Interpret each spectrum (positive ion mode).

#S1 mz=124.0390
above 20% of base peak	124.0391 [C6H6NO2+ precursor], 96.0441 [C5H6NO+ (CO lost)]
below 20%	80.0494 [C5H6N+ (CO2 lost)]
-> Ion C6H6NO2+, likely [M+H]+ of C6H5NO2; structure open. (p = 0.99). Retention time: 22 s.
Possible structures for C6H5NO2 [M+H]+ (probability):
- 48% nicotinic acid, O=C(O)c1cccnc1
- 14% Isonicotinic acid, O=C(O)c1ccncc1
- 38% something else

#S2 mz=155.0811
above 20% of base peak	155.0809 [C7H11N2O2+ precursor], 137.0705 [C7H9N2O+ (H2O lost)]
below 20%	137.1068, 127.0862 [C6H11N2O+ (CO lost)], 119.0601 [C7H7N2+ (2 H2O lost)], 109.0757 [C6H9N2+ (CH2O2 lost)], 108.0679, 107.0601 [C6H7N2+ (CH4O2 lost)], 99.0914 [C5H11N2+ (C2O2 lost)], 95.0601 [C5H7N2+ (C2H4O2 lost)], 82.0650 [C5H8N+ (C2H3NO2 lost)]
-> Ion C7H11N2O2+, likely [M+H]+ of C7H10N2O2; structure open. (p = 0.83). Retention time: 25 s.

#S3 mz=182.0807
above 20% of base peak	182.0806 [C9H12NO3+ precursor], 164.0701 [C9H10NO2+ (H2O lost)], 136.0753 [C8H10NO+ (CH2O2 lost)], 111.0437 [C6H7O2+ (C3H5NO lost)], 96.0441 [C5H6NO+ (C4H6O2 lost)]
below 20%	165.0542 [C9H9O3+ (NH3 lost)], 147.0436 [C9H7O2+ (H2O + NH3 lost)], 123.0437 [C7H7O2+ (C2H5NO lost)], 122.0596 [C7H8NO+ (C2H4O2 lost)], 119.0488 [C8H7O+ (CH5NO2 lost)], 110.0598 [C6H8NO+ (C3H4O2 lost)], 87.0439 [C4H7O2+ (C5H5NO lost)], 83.0490 [C5H7O+ (C4H5NO2 lost)], 81.0334 [C5H5O+]
-> The ion is C9H12NO3+. (p = 1.00). Retention time: 25 s.

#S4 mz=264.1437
above 20% of base peak	264.1437 [C11H22NO6+ precursor], 246.1331 [C11H20NO5+ (H2O lost)], 228.1226 [C11H18NO4+ (2 H2O lost)], 218.1382 [C10H20NO4+ (CH2O2 lost)], 200.1275 [C10H18NO3+ (CH2O2 + H2O lost)], 182.1171 [C10H16NO2+ (CH6O4 lost)]
below 20%	241.0664, 169.0966, 132.1015 [C6H14NO2+], 131.0573, 128.1067 [C7H14NO+], 98.0962 [C6H12N+], 88.0391 [C3H6NO2+], 87.0313, 86.0963 [C5H12N+]
-> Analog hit: a known compound | CC(C)CC(NC(C=O)C(O)C(O)C(O)CO)C(=O)O | [M+H]+ | delta -30.0106 | -CH2O. Ion C11H22NO6+, neutral C11H21NO6. The link is tentative. Retention time: 26 s.

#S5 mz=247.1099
above 20% of base peak	183.1123 [C9H15N2O2+ (CH4OS lost)]
below 20%	247.1097 [C10H19N2O3S+ precursor], 155.1175 [C8H15N2O+ (C2H4O2S lost)], 127.0863 [C6H11N2O+]
-> Ion C10H19N2O3S+, likely [M+H]+ of C10H18N2O3S; structure open. Class: Carboxylic acids and derivatives. (p = 0.99). Retention time: 32 s.

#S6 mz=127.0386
above 20% of base peak	109.0282 [C6H5O2+ (H2O lost)], 81.0334 [C5H5O+ (CH2O2 lost)]
below 20%	127.0386 [C6H7O3+ precursor]
-> The ion is C6H7O3+. (p = 1.00). Retention time: 40 s.

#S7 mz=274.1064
above 20% of base peak	274.1066 [C15H16NO4+ precursor]
below 20%	259.0832 [C14H13NO4+•], 256.0960 [C15H14NO3+ (H2O lost)], 228.1223, 228.1015 [C14H14NO2+ (CH2O2 lost)], 215.0937 [C13H13NO2+•], 214.0861 [C13H12NO2+ (C2H4O2 lost)], 200.0701 [C12H10NO2+ (C3H6O2 lost)], 182.1170, 167.0333 [C8H7O4+], 110.0710
-> Ion C15H16NO4+, likely [M+H]+ of C15H15NO4; structure open. (p = 0.73). Retention time: 40 s.

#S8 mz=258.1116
above 20% of base peak	258.1117 [C15H16NO3+ precursor], 170.0961 [C12H12N+ (C3H4O3 lost)]
below 20%	240.0826, 230.1173 [C14H16NO2+ (CO lost)], 229.1093 [C14H15NO2+•], 216.1016 [C13H14NO2+ (C2H2O lost)], 212.1065 [C14H14NO+ (CH2O2 lost)], 200.1065 [C13H14NO+ (C2H2O2 lost)], 199.0988, 198.0909 [C13H12NO+ (C2H4O2 lost)], 194.0803 [C10H12NO3+ (C5H4 lost)], 186.0908 [C12H12NO+ (C3H4O2 lost)], 184.0753 [C12H10NO+ (C3H6O2 lost)], 176.0702 [C10H10NO2+ (C5H6O lost)], 169.0883 [C12H11N+•], 158.0962 [C11H12N+], 157.0884 [C11H11N+•], 148.0753 [C9H10NO+], 144.0804 [C10H10N+], 131.0727, 122.0598 [C7H8NO+], 84.0807 [C5H10N+]
-> The ion is C15H16NO3+. (p = 0.99). Retention time: 43 s.

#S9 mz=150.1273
above 20% of base peak	150.1274 [C10H16N+ precursor], 80.0495 [C5H6N+ (C5H10 lost)]
-> The ion is C10H16N+. Class: Pyridines and derivatives. (p = 1.00). Retention time: 46 s.
Possible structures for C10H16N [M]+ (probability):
- 16% 1-pentylpyridin-1-ium, CCCCC[n+]1ccccc1
- 10% 1-(3-methylbutyl)pyridin-1-ium, CC(C)CC[n+]1ccccc1
- 74% something else

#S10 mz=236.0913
above 20% of base peak	236.0900 [C12H14NO4+ precursor], 218.1143, 218.0799 [C12H12NO3+ (H2O lost)], 200.0701 [C12H10NO2+ (2 H2O lost)], 190.0846, 174.0546 [C10H8NO2+ (C2H6O2 lost)], 172.0754 [C11H10NO+ (CH2O2 + H2O lost)], 126.0547 [C6H8NO2+], 111.0438 [C6H7O2+], 83.0491 [C5H7O+]
below 20%	190.1215, 190.0970, 188.0703 [C11H10NO2+ (CH4O2 lost)], 182.0596 [C12H8NO+ (3 H2O lost)], 162.0904 [C10H12NO+ (C2H2O3 lost)], 162.0546 [C9H8NO2+ (C3H6O2 lost)], 160.0754 [C10H10NO+ (C2H4O3 lost)], 150.0543 [C8H8NO2+ (C4H6O2 lost)], 148.0390 [C8H6NO2+ (C4H8O2 lost)], 146.0597 [C9H8NO+ (C3H6O3 lost)], 125.0707, 109.0759
-> Ion C12H14NO4+, likely [M+H]+ of C12H13NO4; structure open. (p = 0.97). Retention time: 47 s.
Possible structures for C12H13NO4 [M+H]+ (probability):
- 30% O=Cc1ccc(CO)n1Cc1ccc(CO)o1
- 11% OCc1ccc(CNc2ccc(O)c(O)c2)o1 (in silico)
- 59% something else

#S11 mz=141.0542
above 20% of base peak	123.0437 [C7H7O2+ (H2O lost)], 81.0334 [C5H5O+ (C2H4O2 lost)]
below 20%	141.0543 [C7H9O3+ precursor], 95.0489 [C6H7O+ (CH2O2 lost)]
-> Ion C7H9O3+, likely [M+H]+ of C7H8O3; structure open. (p = 0.92). Retention time: 49 s.
Possible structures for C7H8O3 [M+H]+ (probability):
- 7% 2-(2-oxopropyl)-2H-furan-5-one, CC(=O)CC1C=CC(=O)O1
- 5% 4-(2-oxopropyl)-2H-furan-5-one, CC(=O)CC1=CCOC1=O
- 4% 1-acetyl-3-oxabicyclo[3.1.0]hexan-2-one, CC(=O)C12CC1COC2=O
- 3% 5-acetyl-5-methylfuran-2-one, CC(=O)C1(C)C=CC(=O)O1
- 3% 4-acetyl-2,3-dihydropyran-6-one, CC(=O)C1=CC(=O)OCC1
- 78% something else

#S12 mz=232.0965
above 20% of base peak	232.0963 [C13H14NO3+ precursor], 122.0598 [C7H8NO+]
below 20%	214.0858 [C13H12NO2+ (H2O lost)]
-> The ion is C13H14NO3+. (p = 0.99). Retention time: 60 s.

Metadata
Mass spectrometer: Q Exactive
Preparation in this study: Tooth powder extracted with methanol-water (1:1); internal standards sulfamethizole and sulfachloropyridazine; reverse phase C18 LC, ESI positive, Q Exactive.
Run type: standard
Method: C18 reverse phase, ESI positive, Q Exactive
Extract: methanol-water (1:1)
Material: coffee stain extract
Title: phase2 1000 teeth
Accession: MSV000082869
